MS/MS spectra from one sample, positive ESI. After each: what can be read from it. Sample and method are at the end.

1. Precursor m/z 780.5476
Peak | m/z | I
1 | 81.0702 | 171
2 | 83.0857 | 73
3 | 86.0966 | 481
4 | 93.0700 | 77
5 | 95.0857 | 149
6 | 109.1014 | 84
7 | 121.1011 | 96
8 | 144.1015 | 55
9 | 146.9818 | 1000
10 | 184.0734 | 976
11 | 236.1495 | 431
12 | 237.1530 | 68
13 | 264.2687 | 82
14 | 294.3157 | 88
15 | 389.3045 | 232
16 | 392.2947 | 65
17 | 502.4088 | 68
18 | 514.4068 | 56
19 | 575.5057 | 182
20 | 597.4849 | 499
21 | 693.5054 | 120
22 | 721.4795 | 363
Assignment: Ion formula C42H80NNaO8P+; adduct and structure open. Class: Glycerophospholipids. Retention 8.7 min.
Annotated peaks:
  m/z 721.4795 C39H71NaO8P+ loss of C3H9N
  m/z 575.5057 C37H67O4+
  m/z 294.3157 C20H40N+
  m/z 264.2687 C18H34N+
  m/z 236.1495 C10H22NO5+
  m/z 146.9818 C2H5NaO4P+
  m/z 144.1015 C7H14NO2+
  m/z 121.1011 C9H13+
  m/z 109.1014 C8H13+
  m/z 95.0857 C7H11+
  m/z 93.0700 C7H9+
  m/z 86.0966 C5H12N+
  m/z 83.0857 C6H11+
  m/z 81.0702 C6H9+

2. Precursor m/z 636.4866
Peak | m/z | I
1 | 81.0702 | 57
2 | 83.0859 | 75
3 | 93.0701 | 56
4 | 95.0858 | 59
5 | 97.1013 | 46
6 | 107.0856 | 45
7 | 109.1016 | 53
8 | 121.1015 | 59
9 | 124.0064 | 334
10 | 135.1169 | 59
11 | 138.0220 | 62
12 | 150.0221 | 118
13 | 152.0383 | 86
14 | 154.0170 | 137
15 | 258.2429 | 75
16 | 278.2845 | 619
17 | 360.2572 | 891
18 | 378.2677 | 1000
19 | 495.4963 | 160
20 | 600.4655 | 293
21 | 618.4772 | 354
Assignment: Likely formula C34H69NO7S ([M+H]+, ion C34H70NO7S+). Retention 8.7 min.
Annotated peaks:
  m/z 618.4772 C34H68NO6S+ loss of H2O
  m/z 600.4655 C34H66NO5S+ loss of 2 H2O
  m/z 495.4963 C33H67S+ loss of CH3NO7
  m/z 378.2677 C19H40NO4S+
  m/z 360.2572 C19H38NO3S+
  m/z 278.2845 C19H36N+
  m/z 258.2429 C15H32NO2+
  m/z 154.0170 C3H8NO4S+
  m/z 152.0383 C4H10NO3S+
  m/z 150.0221 C4H8NO3S+
  m/z 138.0220 C3H8NO3S+
  m/z 135.1169 C10H15+
  m/z 124.0064 C2H6NO3S+
  m/z 121.1015 C9H13+
  m/z 109.1016 C8H13+
  m/z 107.0856 C8H11+
  m/z 97.1013 C7H13+
  m/z 95.0858 C7H11+
  m/z 93.0701 C7H9+
  m/z 83.0859 C6H11+
  m/z 81.0702 C6H9+

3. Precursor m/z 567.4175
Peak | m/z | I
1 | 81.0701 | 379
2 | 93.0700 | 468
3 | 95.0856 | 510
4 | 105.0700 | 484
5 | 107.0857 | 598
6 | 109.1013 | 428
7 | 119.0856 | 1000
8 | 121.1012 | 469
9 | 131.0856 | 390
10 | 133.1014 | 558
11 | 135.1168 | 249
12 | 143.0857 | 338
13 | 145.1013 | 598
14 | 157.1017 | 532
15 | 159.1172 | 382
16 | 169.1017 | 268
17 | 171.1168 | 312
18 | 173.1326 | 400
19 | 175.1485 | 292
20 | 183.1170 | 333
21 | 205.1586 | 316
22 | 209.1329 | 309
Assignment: Ion formula C40H55O2+; adduct and structure open. Class: Prenol lipids. Retention 8.8 min.
Annotated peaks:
  m/z 209.1329 C16H17+
  m/z 205.1586 C14H21O+
  m/z 183.1170 C14H15+
  m/z 175.1485 C13H19+
  m/z 173.1326 C13H17+
  m/z 171.1168 C13H15+
  m/z 169.1017 C13H13+
  m/z 159.1172 C12H15+
  m/z 157.1017 C12H13+
  m/z 145.1013 C11H13+
  m/z 143.0857 C11H11+
  m/z 135.1168 C10H15+
  m/z 133.1014 C10H13+
  m/z 131.0856 C10H11+
  m/z 121.1012 C9H13+
  m/z 119.0856 C9H11+
  m/z 109.1013 C8H13+
  m/z 107.0857 C8H11+
  m/z 105.0700 C8H9+
  m/z 95.0856 C7H11+
  m/z 93.0700 C7H9+
  m/z 81.0701 C6H9+

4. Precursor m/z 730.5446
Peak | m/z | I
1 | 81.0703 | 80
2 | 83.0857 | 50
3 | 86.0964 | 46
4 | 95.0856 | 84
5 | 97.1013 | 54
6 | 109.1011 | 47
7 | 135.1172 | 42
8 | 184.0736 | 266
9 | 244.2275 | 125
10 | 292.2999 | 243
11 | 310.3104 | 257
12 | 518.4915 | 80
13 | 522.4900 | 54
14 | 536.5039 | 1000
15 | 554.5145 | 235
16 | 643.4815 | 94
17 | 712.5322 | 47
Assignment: Likely formula C40H75NO10 ([M+H]+, ion C40H76NO10+). Class: Sphingolipids. Retention 8.9 min.
Possible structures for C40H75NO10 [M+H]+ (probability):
  0.45 CCCCCCC=CCCCCCCCCCC(O)C(COC1OC(C(=O)O)C(O)C(O)C1O)NC(=O)C(O)CCCCCCCCCCCC
  0.55 none of these
Annotated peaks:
  m/z 554.5145 C34H68NO4+ loss of C6H8O6
  m/z 536.5039 C34H66NO3+ loss of C6H10O7
  m/z 522.4900 C33H64NO3+
  m/z 518.4915 C34H64NO2+
  m/z 310.3104 C20H40NO+
  m/z 292.2999 C20H38N+
  m/z 244.2275 C14H30NO2+
  m/z 184.0736 C9H12O4+•
  m/z 135.1172 C10H15+
  m/z 109.1011 C8H13+
  m/z 97.1013 C7H13+
  m/z 95.0856 C7H11+
  m/z 86.0964 C5H12N+
  m/z 83.0857 C6H11+
  m/z 81.0703 C6H9+

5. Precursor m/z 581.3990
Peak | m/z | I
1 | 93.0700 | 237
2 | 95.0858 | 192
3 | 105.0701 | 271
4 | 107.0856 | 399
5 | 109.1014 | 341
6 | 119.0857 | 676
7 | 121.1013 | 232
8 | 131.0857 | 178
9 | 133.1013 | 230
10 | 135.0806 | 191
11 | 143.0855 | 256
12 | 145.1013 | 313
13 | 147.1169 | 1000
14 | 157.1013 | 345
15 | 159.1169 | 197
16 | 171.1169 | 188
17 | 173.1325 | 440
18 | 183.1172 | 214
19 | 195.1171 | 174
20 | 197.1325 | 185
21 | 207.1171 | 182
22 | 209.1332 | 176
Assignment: Likely formula C40H52O3 ([M+H]+, ion C40H53O3+). Class: Prenol lipids. Retention 8.9 min.
Possible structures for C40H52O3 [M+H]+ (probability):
  0.15 Phoenicoxanthin, CC(C=CC=C(C)C=CC1=C(C)C(=O)CCC1(C)C)=CC=CC=C(C)C=CC=C(C)C=CC1=C(C)C(=O)C(O)CC1(C)C
  0.85 none of these
Annotated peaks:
  m/z 209.1332 C16H17+
  m/z 207.1171 C16H15+
  m/z 197.1325 C15H17+
  m/z 195.1171 C15H15+
  m/z 183.1172 C14H15+
  m/z 173.1325 C13H17+
  m/z 171.1169 C13H15+
  m/z 159.1169 C12H15+
  m/z 157.1013 C12H13+
  m/z 147.1169 C11H15+
  m/z 145.1013 C11H13+
  m/z 143.0855 C11H11+
  m/z 135.0806 C9H11O+
  m/z 133.1013 C10H13+
  m/z 131.0857 C10H11+
  m/z 121.1013 C9H13+
  m/z 119.0857 C9H11+
  m/z 109.1014 C8H13+
  m/z 107.0856 C8H11+
  m/z 105.0701 C8H9+
  m/z 95.0858 C7H11+
  m/z 93.0700 C7H9+

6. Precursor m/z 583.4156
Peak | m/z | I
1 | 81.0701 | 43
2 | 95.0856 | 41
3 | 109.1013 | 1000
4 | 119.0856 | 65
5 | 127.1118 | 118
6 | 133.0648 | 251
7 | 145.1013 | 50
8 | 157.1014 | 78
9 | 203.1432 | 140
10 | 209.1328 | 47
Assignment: Ion formula C40H55O3+; adduct and structure open. Class: Prenol lipids. Retention 9.0 min.
Annotated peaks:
  m/z 209.1328 C16H17+
  m/z 203.1432 C14H19O+
  m/z 157.1014 C12H13+
  m/z 145.1013 C11H13+
  m/z 133.0648 C9H9O+
  m/z 127.1118 C8H15O+
  m/z 119.0856 C9H11+
  m/z 109.1013 C8H13+
  m/z 95.0856 C7H11+
  m/z 81.0701 C6H9+

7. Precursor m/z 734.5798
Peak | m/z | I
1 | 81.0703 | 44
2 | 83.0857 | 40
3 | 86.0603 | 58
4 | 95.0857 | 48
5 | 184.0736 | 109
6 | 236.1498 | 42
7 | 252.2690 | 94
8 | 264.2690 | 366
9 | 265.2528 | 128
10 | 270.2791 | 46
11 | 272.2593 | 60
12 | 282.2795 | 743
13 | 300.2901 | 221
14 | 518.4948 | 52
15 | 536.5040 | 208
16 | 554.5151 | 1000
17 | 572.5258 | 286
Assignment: Likely formula C40H79NO10 ([M+H]+, ion C40H80NO10+). Class: Sphingolipids. Retention 9.2 min.
Annotated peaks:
  m/z 572.5258 C34H70NO5+ loss of C6H10O5
  m/z 554.5151 C34H68NO4+ loss of C6H12O6
  m/z 536.5040 C34H66NO3+ loss of C6H14O7
  m/z 300.2901 C18H38NO2+
  m/z 282.2795 C18H36NO+
  m/z 272.2593 C16H34NO2+
  m/z 270.2791 C17H36NO+
  m/z 265.2528 C18H33O+
  m/z 264.2690 C18H34N+
  m/z 252.2690 C17H34N+
  m/z 236.1498 C10H22NO5+
  m/z 184.0736 C9H12O4+•
  m/z 95.0857 C7H11+
  m/z 86.0603 C4H8NO+
  m/z 83.0857 C6H11+
  m/z 81.0703 C6H9+

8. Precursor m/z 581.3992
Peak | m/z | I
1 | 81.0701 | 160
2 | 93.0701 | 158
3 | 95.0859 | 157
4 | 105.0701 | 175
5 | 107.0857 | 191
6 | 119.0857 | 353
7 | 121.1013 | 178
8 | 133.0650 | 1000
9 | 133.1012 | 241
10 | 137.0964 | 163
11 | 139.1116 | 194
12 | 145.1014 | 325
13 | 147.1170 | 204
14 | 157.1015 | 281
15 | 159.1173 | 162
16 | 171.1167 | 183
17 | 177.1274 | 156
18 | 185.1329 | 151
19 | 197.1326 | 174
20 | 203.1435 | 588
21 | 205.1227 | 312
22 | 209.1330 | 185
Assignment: Ion formula C40H53O3+; adduct and structure open. Class: Prenol lipids. Retention 9.2 min.
Annotated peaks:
  m/z 209.1330 C16H17+
  m/z 205.1227 C13H17O2+
  m/z 203.1435 C14H19O+
  m/z 197.1326 C15H17+
  m/z 185.1329 C14H17+
  m/z 177.1274 C12H17O+
  m/z 171.1167 C13H15+
  m/z 159.1173 C12H15+
  m/z 157.1015 C12H13+
  m/z 147.1170 C11H15+
  m/z 145.1014 C11H13+
  m/z 139.1116 C9H15O+
  m/z 137.0964 C9H13O+
  m/z 133.1012 C10H13+
  m/z 133.0650 C9H9O+
  m/z 121.1013 C9H13+
  m/z 119.0857 C9H11+
  m/z 107.0857 C8H11+
  m/z 105.0701 C8H9+
  m/z 95.0859 C7H11+
  m/z 93.0701 C7H9+
  m/z 81.0701 C6H9+

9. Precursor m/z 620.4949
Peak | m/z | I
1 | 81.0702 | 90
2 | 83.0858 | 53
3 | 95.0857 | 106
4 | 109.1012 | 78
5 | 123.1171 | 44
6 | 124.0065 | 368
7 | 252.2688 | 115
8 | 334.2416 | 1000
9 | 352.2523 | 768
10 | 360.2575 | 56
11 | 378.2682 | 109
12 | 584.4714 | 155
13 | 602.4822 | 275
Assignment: Likely formula C34H69NO6S ([M+H]+, ion C34H70NO6S+). Class: Fatty Acyls. Retention 9.3 min.
Possible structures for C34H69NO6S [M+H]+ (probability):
  0.41 Sulfobacin A, CC(C)CCCCCCCCCCCC(O)CC(=O)NC(CS(=O)(=O)O)C(O)CCCCCCCCCCCC(C)C
  0.08 CCCCCCCCCCCCCCCC(O)C(=O)NC(CS(=O)(=O)O)C(O)CCCCCCCCCCCCCC
  0.51 none of these
Annotated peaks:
  m/z 602.4822 C34H68NO5S+ loss of H2O
  m/z 584.4714 C34H66NO4S+ loss of 2 H2O
  m/z 378.2682 C19H40NO4S+
  m/z 360.2575 C19H38NO3S+
  m/z 352.2523 C17H38NO4S+
  m/z 334.2416 C17H36NO3S+
  m/z 252.2688 C17H34N+
  m/z 124.0065 C2H6NO3S+
  m/z 123.1171 C9H15+
  m/z 109.1012 C8H13+
  m/z 95.0857 C7H11+
  m/z 83.0858 C6H11+
  m/z 81.0702 C6H9+

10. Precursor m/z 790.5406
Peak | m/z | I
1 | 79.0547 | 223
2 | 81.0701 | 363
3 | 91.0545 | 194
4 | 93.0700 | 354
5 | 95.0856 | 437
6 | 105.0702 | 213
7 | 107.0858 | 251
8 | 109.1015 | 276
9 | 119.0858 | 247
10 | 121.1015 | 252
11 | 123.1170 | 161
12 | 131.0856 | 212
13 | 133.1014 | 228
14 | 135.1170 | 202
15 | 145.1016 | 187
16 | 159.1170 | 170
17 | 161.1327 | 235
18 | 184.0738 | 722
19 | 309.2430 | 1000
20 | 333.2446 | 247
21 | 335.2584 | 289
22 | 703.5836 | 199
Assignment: Tentative composition C45H77NO8P+. Retention 9.4 min.
Annotated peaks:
  m/z 335.2584 C21H35O3+
  m/z 309.2430 C19H33O3+
  m/z 184.0738 C5H15NO4P+
  m/z 161.1327 C12H17+
  m/z 159.1170 C12H15+
  m/z 145.1016 C11H13+
  m/z 135.1170 C10H15+
  m/z 133.1014 C10H13+
  m/z 131.0856 C10H11+
  m/z 123.1170 C9H15+
  m/z 121.1015 C9H13+
  m/z 119.0858 C9H11+
  m/z 109.1015 C8H13+
  m/z 107.0858 C8H11+
  m/z 105.0702 C8H9+
  m/z 95.0856 C7H11+
  m/z 93.0700 C7H9+
  m/z 91.0545 C7H7+
  m/z 81.0701 C6H9+
  m/z 79.0547 C6H7+

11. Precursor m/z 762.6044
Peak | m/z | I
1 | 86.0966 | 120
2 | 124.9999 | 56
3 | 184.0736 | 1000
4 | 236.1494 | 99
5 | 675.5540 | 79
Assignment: PC 34:0, C42H84NO8P, [M+H]+; phosphatidylcholine by its class-specific fragments. Retention 9.6 min.
Annotated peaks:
  m/z 236.1494 C10H22NO5+
  m/z 184.0736 C5H15NO4P+
  m/z 124.9999 C2H6O4P+
  m/z 86.0966 C5H12N+

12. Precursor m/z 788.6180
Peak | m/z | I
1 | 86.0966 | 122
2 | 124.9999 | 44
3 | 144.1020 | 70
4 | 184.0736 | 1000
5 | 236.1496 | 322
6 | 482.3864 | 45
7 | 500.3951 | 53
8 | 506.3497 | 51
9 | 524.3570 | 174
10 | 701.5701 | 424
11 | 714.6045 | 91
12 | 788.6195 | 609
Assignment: PC 36:1, C44H86NO8P, [M+H]+; phosphatidylcholine by its class-specific fragments. Retention 9.7 min.
Annotated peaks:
  m/z 788.6195 C44H87NO8P+ (precursor)
  m/z 482.3864 C28H52NO5+
  m/z 236.1496 C10H22NO5+
  m/z 184.0736 C5H15NO4P+
  m/z 144.1020 C7H14NO2+
  m/z 124.9999 C2H6O4P+
  m/z 86.0966 C5H12N+

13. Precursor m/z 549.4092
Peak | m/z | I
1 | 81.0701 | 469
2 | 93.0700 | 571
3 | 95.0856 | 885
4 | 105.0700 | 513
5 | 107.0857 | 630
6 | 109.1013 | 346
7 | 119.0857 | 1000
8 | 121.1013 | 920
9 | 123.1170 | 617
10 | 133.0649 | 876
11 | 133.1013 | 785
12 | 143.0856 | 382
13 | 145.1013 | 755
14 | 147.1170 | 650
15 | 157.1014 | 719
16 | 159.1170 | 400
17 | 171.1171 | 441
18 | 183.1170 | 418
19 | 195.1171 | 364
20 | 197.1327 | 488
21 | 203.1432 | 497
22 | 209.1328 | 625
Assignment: Tentative composition C40H53O+. Retention 9.7 min.
Annotated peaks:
  m/z 209.1328 C16H17+
  m/z 203.1432 C14H19O+
  m/z 197.1327 C15H17+
  m/z 195.1171 C15H15+
  m/z 183.1170 C14H15+
  m/z 171.1171 C13H15+
  m/z 159.1170 C12H15+
  m/z 157.1014 C12H13+
  m/z 147.1170 C11H15+
  m/z 145.1013 C11H13+
  m/z 143.0856 C11H11+
  m/z 133.1013 C10H13+
  m/z 133.0649 C9H9O+
  m/z 123.1170 C9H15+
  m/z 121.1013 C9H13+
  m/z 119.0857 C9H11+
  m/z 109.1013 C8H13+
  m/z 107.0857 C8H11+
  m/z 105.0700 C8H9+
  m/z 95.0856 C7H11+
  m/z 93.0700 C7H9+
  m/z 81.0701 C6H9+

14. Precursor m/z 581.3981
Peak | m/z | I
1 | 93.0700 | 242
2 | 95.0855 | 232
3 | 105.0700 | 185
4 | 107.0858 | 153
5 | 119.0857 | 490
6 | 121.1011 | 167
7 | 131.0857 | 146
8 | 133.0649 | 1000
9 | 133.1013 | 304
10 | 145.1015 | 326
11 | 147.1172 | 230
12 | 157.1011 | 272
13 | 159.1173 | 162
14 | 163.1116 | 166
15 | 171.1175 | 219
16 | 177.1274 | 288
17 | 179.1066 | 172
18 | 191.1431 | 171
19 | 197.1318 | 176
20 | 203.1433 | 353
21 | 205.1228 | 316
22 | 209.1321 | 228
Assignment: Likely formula C40H52O3 ([M+H]+, ion C40H53O3+). Class: Prenol lipids. Retention 9.8 min.
Possible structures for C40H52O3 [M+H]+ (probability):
  0.15 Phoenicoxanthin, CC(C=CC=C(C)C=CC1=C(C)C(=O)CCC1(C)C)=CC=CC=C(C)C=CC=C(C)C=CC1=C(C)C(=O)C(O)CC1(C)C
  0.85 none of these
Annotated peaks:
  m/z 209.1321 C16H17+
  m/z 205.1228 C13H17O2+
  m/z 203.1433 C14H19O+
  m/z 197.1318 C15H17+
  m/z 191.1431 C13H19O+
  m/z 179.1066 C11H15O2+
  m/z 177.1274 C12H17O+
  m/z 171.1175 C13H15+
  m/z 163.1116 C11H15O+
  m/z 159.1173 C12H15+
  m/z 157.1011 C12H13+
  m/z 147.1172 C11H15+
  m/z 145.1015 C11H13+
  m/z 133.1013 C10H13+
  m/z 133.0649 C9H9O+
  m/z 131.0857 C10H11+
  m/z 121.1011 C9H13+
  m/z 119.0857 C9H11+
  m/z 107.0858 C8H11+
  m/z 105.0700 C8H9+
  m/z 95.0855 C7H11+
  m/z 93.0700 C7H9+

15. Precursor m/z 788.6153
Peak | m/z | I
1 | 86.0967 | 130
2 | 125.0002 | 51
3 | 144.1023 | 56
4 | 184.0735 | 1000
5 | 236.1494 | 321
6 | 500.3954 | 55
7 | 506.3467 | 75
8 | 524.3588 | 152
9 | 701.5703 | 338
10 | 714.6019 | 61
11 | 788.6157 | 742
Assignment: phosphatidylcholine; PC 36:1; C44H86NO8P; [M+H]+. Retention 9.8 min.
Annotated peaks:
  m/z 788.6157 C44H87NO8P+ (precursor)
  m/z 236.1494 C10H22NO5+
  m/z 184.0735 C5H15NO4P+
  m/z 144.1023 C7H14NO2+
  m/z 125.0002 C2H6O4P+
  m/z 86.0967 C5H12N+

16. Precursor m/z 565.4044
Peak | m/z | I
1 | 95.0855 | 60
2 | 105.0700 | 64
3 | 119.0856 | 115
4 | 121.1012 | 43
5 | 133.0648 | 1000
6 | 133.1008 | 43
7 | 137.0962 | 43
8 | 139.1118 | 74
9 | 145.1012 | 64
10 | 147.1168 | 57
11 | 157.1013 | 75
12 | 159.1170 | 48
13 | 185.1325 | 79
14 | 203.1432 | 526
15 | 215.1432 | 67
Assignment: Neutral formula C40H52O2 ([M+H]+); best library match Canthaxanthin (Euglenanone), SMILES C1CC(=O)C(C)=C(C=CC(C)=CC=CC(C)=CC=CC=C(C)C=CC=C(C)C=CC2=C(C)C(=O)CCC2(C)C)C1(C)C. Class: Prenol lipids. Retention 9.9 min.
Annotated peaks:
  m/z 215.1432 C15H19O+
  m/z 203.1432 C14H19O+ from *C=C(C)C=CC1=C(C)C(=O)CCC1(C)C
  m/z 185.1325 C14H17+
  m/z 159.1170 C12H15+
  m/z 157.1013 C12H13+
  m/z 147.1168 C11H15+
  m/z 145.1012 C11H13+
  m/z 139.1118 C9H15O+ from *C1=C(C)C(=O)CCC1(C)C
  m/z 137.0962 C9H13O+ from *C1=C(C)C(=O)CCC1(C)C
  m/z 133.1008 C10H13+
  m/z 133.0648 C9H9O+
  m/z 121.1012 C9H13+
  m/z 119.0856 C9H11+
  m/z 105.0700 C8H9+
  m/z 95.0855 C7H11+

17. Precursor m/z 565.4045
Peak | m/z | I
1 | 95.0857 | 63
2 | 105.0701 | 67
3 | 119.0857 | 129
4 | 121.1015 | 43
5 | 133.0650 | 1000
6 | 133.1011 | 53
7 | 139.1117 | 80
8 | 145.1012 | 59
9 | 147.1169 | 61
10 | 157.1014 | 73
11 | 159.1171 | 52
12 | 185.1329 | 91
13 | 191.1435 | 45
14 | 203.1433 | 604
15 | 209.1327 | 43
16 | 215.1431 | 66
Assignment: [M+H]+, C40H52O2, CC(C=CC=C(C)C=CC1=C(C)C(=O)CCC1(C)C)=CC=CC=C(C)C=CC=C(C)C=CC1=C(C)C(=O)CCC1(C)C, Canthaxanthin (Euglenanone) [level 2]. Belongs to Prenol lipids. Retention 10.0 min.
Annotated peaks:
  m/z 215.1431 C15H19O+
  m/z 209.1327 C16H17+
  m/z 203.1433 C14H19O+
  m/z 191.1435 C13H19O+
  m/z 185.1329 C14H17+
  m/z 159.1171 C12H15+
  m/z 157.1014 C12H13+
  m/z 147.1169 C11H15+
  m/z 145.1012 C11H13+
  m/z 139.1117 C9H15O+
  m/z 133.1011 C10H13+
  m/z 133.0650 C9H9O+
  m/z 121.1015 C9H13+
  m/z 119.0857 C9H11+
  m/z 105.0701 C8H9+
  m/z 95.0857 C7H11+

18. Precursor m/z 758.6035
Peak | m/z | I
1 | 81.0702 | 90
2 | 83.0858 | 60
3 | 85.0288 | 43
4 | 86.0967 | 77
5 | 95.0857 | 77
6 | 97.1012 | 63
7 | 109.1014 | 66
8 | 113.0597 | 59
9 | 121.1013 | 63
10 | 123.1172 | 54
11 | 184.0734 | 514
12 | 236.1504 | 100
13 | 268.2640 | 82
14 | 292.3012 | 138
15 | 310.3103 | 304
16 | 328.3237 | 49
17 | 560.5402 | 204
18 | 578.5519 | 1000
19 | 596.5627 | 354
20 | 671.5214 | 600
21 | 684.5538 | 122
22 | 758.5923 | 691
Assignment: Precursor ion composition C43H85NO7P+; no structure assigned. Retention 10.1 min.
Annotated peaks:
  m/z 596.5627 C37H74NO4+ loss of C6H11O3P
  m/z 578.5519 C37H72NO3+ loss of C6H13O4P
  m/z 560.5402 C37H70NO2+ loss of C6H15O5P
  m/z 310.3103 C20H40NO+
  m/z 292.3012 C20H38N+
  m/z 268.2640 C17H34NO+
  m/z 184.0734 C5H15NO4P+
  m/z 123.1172 C9H15+
  m/z 121.1013 C9H13+
  m/z 113.0597 C6H9O2+
  m/z 109.1014 C8H13+
  m/z 97.1012 C7H13+
  m/z 95.0857 C7H11+
  m/z 86.0967 C5H12N+
  m/z 85.0288 C4H5O2+
  m/z 83.0858 C6H11+
  m/z 81.0702 C6H9+

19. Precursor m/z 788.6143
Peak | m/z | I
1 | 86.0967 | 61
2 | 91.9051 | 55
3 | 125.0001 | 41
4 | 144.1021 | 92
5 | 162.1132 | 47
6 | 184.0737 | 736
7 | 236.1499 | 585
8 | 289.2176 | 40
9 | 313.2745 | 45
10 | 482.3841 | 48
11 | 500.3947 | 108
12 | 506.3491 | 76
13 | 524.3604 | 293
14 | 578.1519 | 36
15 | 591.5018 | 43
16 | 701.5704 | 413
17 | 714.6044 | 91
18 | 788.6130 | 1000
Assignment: phosphatidylcholine; PC 36:1; C44H86NO8P; [M+H]+. Retention 10.1 min.
Annotated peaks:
  m/z 788.6130 C44H87NO8P+ (precursor)
  m/z 591.5018 C37H67O5+ loss of C7H20NO3P
  m/z 482.3841 C28H52NO5+
  m/z 313.2745 C19H37O3+
  m/z 289.2176 C19H29O2+
  m/z 236.1499 C10H22NO5+
  m/z 184.0737 C5H15NO4P+
  m/z 162.1132 C7H16NO3+
  m/z 144.1021 C7H14NO2+
  m/z 125.0001 C2H6O4P+
  m/z 86.0967 C5H12N+

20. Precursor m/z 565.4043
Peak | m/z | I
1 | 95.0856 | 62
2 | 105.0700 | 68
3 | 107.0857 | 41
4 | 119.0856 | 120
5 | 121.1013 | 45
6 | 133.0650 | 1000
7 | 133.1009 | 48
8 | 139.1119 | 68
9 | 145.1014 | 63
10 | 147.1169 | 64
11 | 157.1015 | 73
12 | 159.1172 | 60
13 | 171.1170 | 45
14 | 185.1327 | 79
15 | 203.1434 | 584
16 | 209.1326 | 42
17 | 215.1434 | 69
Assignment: [M+H]+ of Canthaxanthin (Euglenanone) (C40H52O2); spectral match. CC(C=CC=C(C)C=CC1=C(C)C(=O)CCC1(C)C)=CC=CC=C(C)C=CC=C(C)C=CC1=C(C)C(=O)CCC1(C)C. Retention 10.1 min.
Annotated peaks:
  m/z 215.1434 C15H19O+
  m/z 209.1326 C16H17+
  m/z 203.1434 C14H19O+
  m/z 185.1327 C14H17+
  m/z 171.1170 C13H15+
  m/z 159.1172 C12H15+
  m/z 157.1015 C12H13+
  m/z 147.1169 C11H15+
  m/z 145.1014 C11H13+
  m/z 139.1119 C9H15O+
  m/z 133.1009 C10H13+
  m/z 133.0650 C9H9O+
  m/z 121.1013 C9H13+
  m/z 119.0856 C9H11+
  m/z 107.0857 C8H11+
  m/z 105.0700 C8H9+
  m/z 95.0856 C7H11+

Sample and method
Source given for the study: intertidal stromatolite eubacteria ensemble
Instrument: Q Exactive
Preparation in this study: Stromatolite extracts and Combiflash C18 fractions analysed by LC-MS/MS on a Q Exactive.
Sample: setting: intertidal pool; flag: 3; material: stromatolite
Project: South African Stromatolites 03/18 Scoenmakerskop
